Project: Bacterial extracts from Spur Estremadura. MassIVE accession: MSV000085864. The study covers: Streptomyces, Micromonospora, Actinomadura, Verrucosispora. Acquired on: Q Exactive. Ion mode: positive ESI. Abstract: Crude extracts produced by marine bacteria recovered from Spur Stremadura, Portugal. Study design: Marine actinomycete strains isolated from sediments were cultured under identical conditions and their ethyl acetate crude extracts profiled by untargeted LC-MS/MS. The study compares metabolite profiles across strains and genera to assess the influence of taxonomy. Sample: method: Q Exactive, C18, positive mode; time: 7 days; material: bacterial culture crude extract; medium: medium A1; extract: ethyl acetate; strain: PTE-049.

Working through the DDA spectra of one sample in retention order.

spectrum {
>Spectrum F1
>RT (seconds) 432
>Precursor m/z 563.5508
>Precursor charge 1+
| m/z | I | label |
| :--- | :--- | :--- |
| 81.070 | 13 | C6H9+ |
| 83.086 | 20 | C6H11+ |
| 95.086 | 16 | C7H11+ |
| 97.102 | 21 | C7H13+ |
| 111.117 | 11 | C8H15+ |
| 135.117 | 15 | C10H15+ |
| 149.132 | 11 | C11H17+ |
| 247.242 | 25 | C18H31+ |
| 265.252 | 26 | C18H33O+ |
| 282.279 | 100 | C18H36NO+ |
}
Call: Ion formula C36H71N2O2+; adduct and structure open. Likely class: Fatty Acyls. Confidence 1.00.

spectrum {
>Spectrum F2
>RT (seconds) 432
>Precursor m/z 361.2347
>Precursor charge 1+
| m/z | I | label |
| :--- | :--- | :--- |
| 81.070 | 2 | C6H9+ |
| 83.050 | 6 | C5H7O+ |
| 85.102 | 2 | C6H13+ |
| 95.086 | 2 | C7H11+ |
| 111.044 | 26 | C6H7O2+ |
| 116.053 | 2 |  |
| 133.026 | 27 | C6H6NaO2+ |
| 172.116 | 3 |  |
| 251.198 | 20 | C14H28NaO2+ (C6H6O2 lost) |
| 361.235 | 100 | C20H34NaO4+ (precursor) |
}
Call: C20H34NaO4+; most likely C20H34O4 as [M+Na]+. No structure assigned. Confidence 0.96.
Possible structures for C20H34O4 [M+Na]+ (probability): CCCCCCCCCCCCCC(=O)OCc1ccc(CO)o1 (in silico) (0.11); not listed (0.89)

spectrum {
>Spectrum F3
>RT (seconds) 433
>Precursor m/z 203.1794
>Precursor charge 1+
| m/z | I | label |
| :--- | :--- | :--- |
| 81.070 | 37 | C6H9+ (C9H14 lost) |
| 95.086 | 79 | C7H11+ (C8H12 lost) |
| 107.086 | 25 | C8H11+ (C7H12 lost) |
| 109.101 | 64 | C8H13+ (C7H10 lost) |
| 119.086 | 35 | C9H11+ (C6H12 lost) |
| 123.117 | 32 | C9H15+ (C6H8 lost) |
| 133.101 | 47 | C10H13+ (C5H10 lost) |
| 147.117 | 50 | C11H15+ (C4H8 lost) |
| 161.132 | 55 | C12H17+ (C3H6 lost) |
| 203.179 | 100 | C15H23+ (precursor) |
}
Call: Ion formula C15H23+; adduct and structure open. Confidence 1.00.

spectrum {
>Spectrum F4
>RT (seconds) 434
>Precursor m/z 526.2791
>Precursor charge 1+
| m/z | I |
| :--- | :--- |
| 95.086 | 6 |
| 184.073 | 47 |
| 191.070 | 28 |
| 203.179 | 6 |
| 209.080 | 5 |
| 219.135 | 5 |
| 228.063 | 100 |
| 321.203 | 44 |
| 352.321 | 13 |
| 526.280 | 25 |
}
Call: Not annotated.

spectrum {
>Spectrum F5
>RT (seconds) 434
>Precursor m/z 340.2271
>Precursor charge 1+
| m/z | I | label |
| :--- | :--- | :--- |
| 81.070 | 6 | C6H9+ |
| 95.086 | 17 | C7H11+ |
| 107.086 | 5 | C8H11+ |
| 109.101 | 14 | C8H13+ |
| 119.086 | 5 | C9H11+ |
| 123.117 | 6 | C9H15+ |
| 133.101 | 9 | C10H13+ |
| 147.117 | 10 | C11H15+ (C11H15NO2 lost) |
| 161.132 | 16 | C12H17+ (C10H13NO2 lost) |
| 203.179 | 100 | C15H23+ (C7H7NO2 lost) |
}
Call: Ion formula C22H30NO2+; adduct and structure open. Likely class: Prenol lipids. Confidence 1.00.

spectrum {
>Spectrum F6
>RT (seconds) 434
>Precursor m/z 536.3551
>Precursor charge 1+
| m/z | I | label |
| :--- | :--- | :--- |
| 81.070 | 8 | C6H9+ |
| 83.086 | 5 | C6H11+ |
| 95.086 | 8 | C7H11+ |
| 97.101 | 6 | C7H13+ |
| 109.101 | 6 | C8H13+ |
| 149.023 | 100 | C8H5O3+ |
| 207.065 | 88 | C11H11O4+ |
| 245.226 | 15 | C18H29+ |
| 263.237 | 14 | C18H31O+ |
| 294.110 | 17 | C15H18O6+• |
}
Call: C30H50NO7+; most likely C30H46O7 as [M+NH4]+. No structure assigned. Confidence 0.92.

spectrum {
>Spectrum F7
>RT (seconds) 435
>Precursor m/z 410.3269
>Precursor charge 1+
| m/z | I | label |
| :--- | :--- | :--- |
| 81.070 | 28 | C6H9+ |
| 93.070 | 30 | C7H9+ |
| 107.086 | 36 | C8H11+ |
| 123.117 | 35 | C9H15+ |
| 149.133 | 69 | C11H17+ |
| 163.148 | 90 | C12H19+ |
| 167.143 | 52 | C11H19O+ |
| 185.153 | 27 | C11H21O2+ |
| 191.143 | 100 | C13H19O+ |
| 209.153 | 62 | C13H21O2+ |
}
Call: Ion formula C24H44NO4+; adduct and structure open. Confidence 0.99.

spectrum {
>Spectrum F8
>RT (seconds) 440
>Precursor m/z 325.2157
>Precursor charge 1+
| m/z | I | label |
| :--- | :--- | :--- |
| 91.055 | 16 | C7H7+ |
| 113.060 | 100 | C6H9O2+ |
| 117.070 | 8 | C9H9+ |
| 129.070 | 13 | C10H9+ (C12H20O2 lost) |
| 139.075 | 27 | C8H11O2+ (C14H18 lost) |
| 143.085 | 10 | C11H11+ (C11H18O2 lost) |
| 213.164 | 7 | C16H21+ (C6H8O2 lost) |
| 239.143 | 4 | C17H19O+ (C5H10O lost) |
| 240.114 | 8 |  |
| 325.215 | 64 | C22H29O2+ (precursor) |
}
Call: Ion formula C22H29O2+; adduct and structure open. Confidence 1.00.

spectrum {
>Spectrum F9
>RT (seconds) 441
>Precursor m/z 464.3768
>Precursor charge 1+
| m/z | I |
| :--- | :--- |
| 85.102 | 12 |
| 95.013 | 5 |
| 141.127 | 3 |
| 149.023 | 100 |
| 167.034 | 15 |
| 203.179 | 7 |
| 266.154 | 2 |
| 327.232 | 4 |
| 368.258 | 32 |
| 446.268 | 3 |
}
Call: Unknown.

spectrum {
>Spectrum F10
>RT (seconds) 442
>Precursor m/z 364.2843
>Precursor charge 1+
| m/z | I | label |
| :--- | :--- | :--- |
| 85.102 | 4 |  |
| 89.060 | 23 |  |
| 108.045 | 100 | C6H6NO+ |
| 110.060 | 3 |  |
| 126.055 | 91 | C6H8NO2+ |
| 133.086 | 7 |  |
| 149.071 | 5 |  |
| 151.096 | 16 |  |
| 347.315 | 5 |  |
| 364.285 | 13 | C22H38NO3+ (precursor) |
}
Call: C22H38NO3+; most likely C22H37NO3 as [M+H]+. No structure assigned. Confidence 0.96.

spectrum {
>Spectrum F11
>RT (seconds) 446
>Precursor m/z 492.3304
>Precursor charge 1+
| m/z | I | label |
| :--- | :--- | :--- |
| 81.070 | 7 | C6H9+ |
| 83.086 | 6 | C6H11+ |
| 95.086 | 9 | C7H11+ |
| 97.101 | 6 | C7H13+ |
| 109.101 | 6 | C8H13+ |
| 149.023 | 100 | C8H5O3+ |
| 163.039 | 69 | C9H7O3+ |
| 181.049 | 27 | C9H9O4+ |
| 245.226 | 13 | C18H29+ |
| 263.237 | 13 | C18H31O+ |
}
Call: C28H46NO6+; most likely C28H42O6 as [M+NH4]+. No structure assigned. Confidence 0.98.

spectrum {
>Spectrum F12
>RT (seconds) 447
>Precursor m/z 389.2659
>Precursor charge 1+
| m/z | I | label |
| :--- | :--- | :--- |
| 83.050 | 6 | C5H7O+ |
| 111.044 | 23 | C6H7O2+ |
| 133.026 | 25 | C6H6NaO2+ |
| 167.993 | 3 |  |
| 168.997 | 1 |  |
| 279.229 | 21 | C16H32NaO2+ (C6H6O2 lost) |
| 389.266 | 100 | C22H38NaO4+ (precursor) |
}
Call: C22H38NaO4+; most likely C22H38O4 as [M+Na]+. No structure assigned. Confidence 0.98.
Possible structures for C22H38O4 [M+Na]+ (probability): CCCCCCCCCCCCCCCC(=O)OCc1ccc(CO)o1 (in silico) (0.15); not listed (0.85)

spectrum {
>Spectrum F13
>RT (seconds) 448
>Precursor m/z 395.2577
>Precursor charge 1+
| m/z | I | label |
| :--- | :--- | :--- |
| 95.086 | 34 | C7H11+ |
| 117.070 | 8 | C9H9+ |
| 129.070 | 10 | C10H9+ |
| 137.096 | 11 | C9H13O+ |
| 157.065 | 17 | C11H9O+ |
| 197.117 | 15 | C11H17O3+ (C15H18 lost) |
| 209.117 | 61 | C12H17O3+ (C14H18 lost) |
| 241.158 | 10 | C17H21O+ (C9H14O2 lost) |
| 311.164 | 17 | C20H23O3+ (C6H12 lost) |
| 395.258 | 100 | C26H35O3+ (precursor) |
}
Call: Best ion formula, uncertain: C26H35O3+. Confidence 0.79.

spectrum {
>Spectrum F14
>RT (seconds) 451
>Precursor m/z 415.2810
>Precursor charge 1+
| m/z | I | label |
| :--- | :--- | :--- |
| 81.070 | 1 |  |
| 83.050 | 5 | C5H7O+ |
| 95.086 | 1 |  |
| 109.101 | 1 |  |
| 111.044 | 19 | C6H7O2+ |
| 133.026 | 17 | C6H6NaO2+ |
| 253.096 | 1 |  |
| 305.245 | 31 | C18H34NaO2+ (C6H6O2 lost) |
| 355.339 | 1 |  |
| 415.282 | 100 | C24H40NaO4+ (precursor) |
}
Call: C24H40NaO4+; most likely C24H40O4 as [M+Na]+. No structure assigned. Likely class: Fatty Acyls. Confidence 0.97.
Possible structures for C24H40O4 [M+Na]+ (probability): CCCCCCCCC=CCCCCCCCC(=O)OCc1ccc(CO)o1 (in silico) (0.17); not listed (0.83)

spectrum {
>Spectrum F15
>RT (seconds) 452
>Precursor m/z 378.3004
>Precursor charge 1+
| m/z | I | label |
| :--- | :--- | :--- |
| 89.060 | 3 |  |
| 108.045 | 100 | C6H6NO+ |
| 110.060 | 3 |  |
| 126.055 | 90 | C6H8NO2+ |
| 149.071 | 5 |  |
| 151.096 | 2 |  |
| 378.300 | 13 | C23H40NO3+ (precursor) |
}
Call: Ion formula C23H40NO3+; adduct and structure open. Confidence 0.96.

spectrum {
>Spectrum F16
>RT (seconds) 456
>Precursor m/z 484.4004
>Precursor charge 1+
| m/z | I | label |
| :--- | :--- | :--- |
| 81.070 | 25 | C6H9+ |
| 93.070 | 21 | C7H9+ |
| 95.086 | 21 | C7H11+ |
| 107.086 | 36 | C8H11+ |
| 123.117 | 29 | C9H15+ |
| 149.132 | 54 | C11H17+ |
| 163.148 | 89 | C12H19+ |
| 173.133 | 23 | C13H17+ |
| 191.143 | 100 | C13H19O+ |
| 209.153 | 67 | C13H21O2+ |
}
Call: The ion is best explained as C28H54NO5+.

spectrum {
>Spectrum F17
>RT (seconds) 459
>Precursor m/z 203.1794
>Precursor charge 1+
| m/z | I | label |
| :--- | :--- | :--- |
| 81.070 | 27 | C6H9+ (C9H14 lost) |
| 95.086 | 57 | C7H11+ (C8H12 lost) |
| 107.086 | 18 | C8H11+ (C7H12 lost) |
| 109.101 | 47 | C8H13+ (C7H10 lost) |
| 119.086 | 26 | C9H11+ (C6H12 lost) |
| 123.117 | 21 | C9H15+ (C6H8 lost) |
| 133.101 | 38 | C10H13+ (C5H10 lost) |
| 147.117 | 38 | C11H15+ (C4H8 lost) |
| 161.132 | 39 | C12H17+ (C3H6 lost) |
| 203.179 | 100 | C15H23+ (precursor) |
}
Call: Ion formula C15H23+; adduct and structure open. Confidence 1.00.

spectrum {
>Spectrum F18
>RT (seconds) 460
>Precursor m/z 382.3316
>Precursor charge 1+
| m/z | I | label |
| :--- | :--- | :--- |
| 81.070 | 4 |  |
| 95.086 | 11 | C7H11+ |
| 107.086 | 3 |  |
| 109.101 | 8 | C8H13+ |
| 119.086 | 3 |  |
| 123.117 | 4 |  |
| 133.101 | 5 | C10H13+ |
| 147.117 | 6 | C11H15+ |
| 161.132 | 10 | C12H17+ |
| 203.179 | 100 | C15H23+ (C8H21NO3 lost) |
}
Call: C23H44NO3+; most likely C23H40O3 as [M+NH4]+. No structure assigned. Likely class: Prenol lipids. Confidence 0.97.

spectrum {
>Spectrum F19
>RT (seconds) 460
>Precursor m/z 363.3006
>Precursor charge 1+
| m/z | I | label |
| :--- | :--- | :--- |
| 95.086 | 3 |  |
| 121.076 | 100 | C7H9N2+ |
| 135.092 | 19 | C8H11N2+ |
| 139.087 | 42 | C7H11N2O+ |
| 153.102 | 4 | C8H13N2O+ |
| 363.301 | 29 | C22H39N2O2+ (precursor) |
}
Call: C22H39N2O2+; most likely C22H38N2O2 as [M+H]+. No structure assigned. Confidence 0.73.

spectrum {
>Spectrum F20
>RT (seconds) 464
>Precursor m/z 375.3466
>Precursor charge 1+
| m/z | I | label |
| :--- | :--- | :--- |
| 80.948 | 4 |  |
| 85.102 | 15 | C6H13+ |
| 89.060 | 100 |  |
| 97.101 | 4 | C7H13+ |
| 107.071 | 5 | C4H11O3+ |
| 110.060 | 4 |  |
| 125.071 | 5 |  |
| 133.086 | 19 |  |
| 139.087 | 3 |  |
| 151.096 | 36 | C6H15O4+ |
}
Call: Ion formula C22H47O4+; adduct and structure open. Likely class: Organooxygen compounds. Confidence 1.00.

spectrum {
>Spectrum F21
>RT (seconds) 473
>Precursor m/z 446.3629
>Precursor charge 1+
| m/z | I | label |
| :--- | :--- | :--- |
| 95.086 | 12 | C7H11+ |
| 109.101 | 9 | C8H13+ |
| 123.117 | 5 | C9H15+ |
| 133.101 | 6 | C10H13+ |
| 147.117 | 7 | C11H15+ |
| 161.132 | 11 | C12H17+ |
| 163.148 | 7 | C12H19+ |
| 191.143 | 9 | C13H19O+ |
| 203.179 | 100 | C15H23+ |
| 209.154 | 20 | C13H21O2+ |
}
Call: C28H48NO3+; most likely C28H44O3 as [M+NH4]+. No structure assigned. Likely class: Prenol lipids. Confidence 0.95.

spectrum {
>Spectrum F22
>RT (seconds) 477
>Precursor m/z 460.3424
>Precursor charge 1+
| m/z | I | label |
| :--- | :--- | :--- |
| 81.070 | 5 | C6H9+ |
| 95.086 | 13 | C7H11+ |
| 107.086 | 4 | C8H11+ |
| 109.101 | 10 | C8H13+ |
| 119.086 | 4 | C9H11+ |
| 123.117 | 4 | C9H15+ |
| 133.101 | 7 | C10H13+ |
| 147.117 | 7 | C11H15+ |
| 161.132 | 12 | C12H17+ |
| 203.179 | 100 | C15H23+ |
}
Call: Ion formula C28H46NO4+; adduct and structure open. Confidence 0.99.

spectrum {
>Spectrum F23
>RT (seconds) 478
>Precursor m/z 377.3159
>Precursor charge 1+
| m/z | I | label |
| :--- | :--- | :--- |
| 121.076 | 27 | C7H9N2+ |
| 135.092 | 100 | C8H11N2+ |
| 139.087 | 12 | C7H11N2O+ |
| 149.107 | 3 |  |
| 153.102 | 22 | C8H13N2O+ |
| 377.316 | 36 | C23H41N2O2+ (precursor) |
}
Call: C23H41N2O2+; most likely C23H40N2O2 as [M+H]+. No structure assigned. Confidence 0.77.
Possible structures for C23H40N2O2 [M+H]+ (probability): CCCCCCCCCCCCCCC(=O)OCc1nc(C)c(C)nc1C (in silico) (0.18); not listed (0.82)

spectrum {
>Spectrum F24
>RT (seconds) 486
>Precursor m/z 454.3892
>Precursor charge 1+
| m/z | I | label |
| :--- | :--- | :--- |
| 81.070 | 21 | C6H9+ |
| 93.070 | 22 | C7H9+ |
| 95.086 | 17 | C7H11+ |
| 107.086 | 32 | C8H11+ |
| 123.117 | 32 | C9H15+ |
| 149.132 | 52 | C11H17+ |
| 163.148 | 87 | C12H19+ |
| 173.132 | 24 | C13H17+ |
| 191.143 | 100 | C13H19O+ |
| 209.153 | 64 | C13H21O2+ |
}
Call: Ion formula C27H52NO4+; adduct and structure open. Confidence 0.99.

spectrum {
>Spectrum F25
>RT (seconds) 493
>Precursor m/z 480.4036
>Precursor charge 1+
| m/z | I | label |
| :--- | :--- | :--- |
| 81.070 | 23 | C6H9+ |
| 93.070 | 28 | C7H9+ |
| 107.086 | 34 | C8H11+ |
| 121.101 | 19 | C9H13+ |
| 123.117 | 34 | C9H15+ |
| 149.132 | 51 | C11H17+ |
| 163.148 | 88 | C12H19+ |
| 173.133 | 25 | C13H17+ |
| 191.143 | 100 | C13H19O+ |
| 209.154 | 63 | C13H21O2+ |
}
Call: C29H54NO4+; most likely C29H50O4 as [M+NH4]+. No structure assigned. Likely class: Fatty Acyls. Confidence 0.95.

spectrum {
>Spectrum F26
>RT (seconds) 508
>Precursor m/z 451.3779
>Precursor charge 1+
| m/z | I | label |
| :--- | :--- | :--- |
| 81.070 | 31 | C6H9+ |
| 93.070 | 35 | C7H9+ |
| 95.086 | 26 | C7H11+ |
| 107.086 | 48 | C8H11+ |
| 123.117 | 43 | C9H15+ |
| 149.132 | 54 | C11H17+ |
| 163.148 | 95 | C12H19+ |
| 173.132 | 28 | C13H17+ |
| 191.143 | 100 | C13H19O+ |
| 209.154 | 38 | C13H21O2+ |
}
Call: Best ion formula, uncertain: C28H51O4+. Confidence 0.88.

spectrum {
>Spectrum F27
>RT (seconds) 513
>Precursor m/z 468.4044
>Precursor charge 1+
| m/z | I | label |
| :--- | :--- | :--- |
| 81.070 | 20 | C6H9+ |
| 93.070 | 24 | C7H9+ |
| 107.086 | 34 | C8H11+ |
| 121.101 | 17 | C9H13+ |
| 123.117 | 33 | C9H15+ |
| 149.132 | 54 | C11H17+ |
| 163.148 | 87 | C12H19+ |
| 173.132 | 23 | C13H17+ |
| 191.143 | 100 | C13H19O+ |
| 209.153 | 64 | C13H21O2+ |
}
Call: Ion formula C28H54NO4+; adduct and structure open. Confidence 0.93.
